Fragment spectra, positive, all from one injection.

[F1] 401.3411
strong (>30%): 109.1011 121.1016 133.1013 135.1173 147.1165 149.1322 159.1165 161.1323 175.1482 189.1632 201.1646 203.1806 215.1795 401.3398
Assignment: Ion formula C27H45O2+; adduct and structure open. Retention 366 s.

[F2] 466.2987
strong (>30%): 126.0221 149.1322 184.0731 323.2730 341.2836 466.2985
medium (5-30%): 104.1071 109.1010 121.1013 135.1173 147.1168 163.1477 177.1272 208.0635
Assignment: Peaks explained: 341.2836 C24H37O+, 323.2730 C24H35+, 149.1322 C11H17+, 126.0221 C2H8NO3S+. Formula only (level 4): ion C26H44NO4S+; adduct uncertain. Retention 367 s.

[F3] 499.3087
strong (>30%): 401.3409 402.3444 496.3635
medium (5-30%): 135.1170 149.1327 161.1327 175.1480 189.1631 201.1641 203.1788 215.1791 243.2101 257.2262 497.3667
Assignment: Main product ions: 401.3409 C27H45O2+, 215.1791 C16H23+, 201.1641 C15H21+. Ion formula C27H47O6S+; adduct and structure open. Class: Steroids and steroid derivatives. Retention 367 s.

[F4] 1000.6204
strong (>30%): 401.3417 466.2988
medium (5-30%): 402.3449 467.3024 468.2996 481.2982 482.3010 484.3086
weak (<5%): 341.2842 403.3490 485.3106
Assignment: No confident match or formula. Retention 371 s.

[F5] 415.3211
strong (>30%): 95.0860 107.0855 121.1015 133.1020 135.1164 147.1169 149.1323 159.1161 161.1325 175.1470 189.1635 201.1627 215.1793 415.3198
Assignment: Assigned ions: 215.1793 C16H23+, 147.1169 C11H15+. Ion formula C27H43O3+; adduct and structure open. Retention 377 s.

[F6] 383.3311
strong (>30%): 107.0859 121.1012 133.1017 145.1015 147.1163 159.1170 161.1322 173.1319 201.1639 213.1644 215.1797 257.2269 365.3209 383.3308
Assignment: Fragment formulas: 365.3209 C27H41+, 213.1644 C16H21+, 161.1322 C12H17+, 159.1170 C12H15+, 147.1163 C11H15+, 145.1015 C11H13+. Ion formula C27H43O+; adduct and structure open. Retention 377 s.

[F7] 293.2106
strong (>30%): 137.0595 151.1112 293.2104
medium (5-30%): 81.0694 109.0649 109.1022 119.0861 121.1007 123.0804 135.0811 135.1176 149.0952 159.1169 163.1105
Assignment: Peaks explained: 151.1112 C10H15O+, 137.0595 C8H9O2+, 135.0811 C9H11O+, 121.1007 C9H13+. Ion formula C18H29O3+; adduct and structure open. Retention 383 s.

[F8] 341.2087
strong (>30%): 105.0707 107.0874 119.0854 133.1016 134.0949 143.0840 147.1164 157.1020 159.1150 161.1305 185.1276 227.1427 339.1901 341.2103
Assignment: C20H30NaO3+; most likely C20H30O3 as [M+Na]+. No structure assigned. Retention 401 s.
Structure candidates for C20H30O3 [M+Na]+, most likely first: Steviol, C=C1CC23CCC4C(C)(C(=O)O)CCCC4(C)C2CCC1(O)C3 0.27; 7alpha-Hydroxykaur-16-en-19-oic acid, C=C1CC23CC1CCC2C1(C)CCCC(C)(C(=O)O)C1CC3O 0.06; other 0.67

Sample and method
Sample origin: Kyphosus vaigiensis
Acquired on: maXis
Preparation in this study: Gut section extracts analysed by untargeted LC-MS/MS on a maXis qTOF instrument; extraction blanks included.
Material: gut (foregut or midgut)
Setting: wild-caught
Treatment: wild diet
Data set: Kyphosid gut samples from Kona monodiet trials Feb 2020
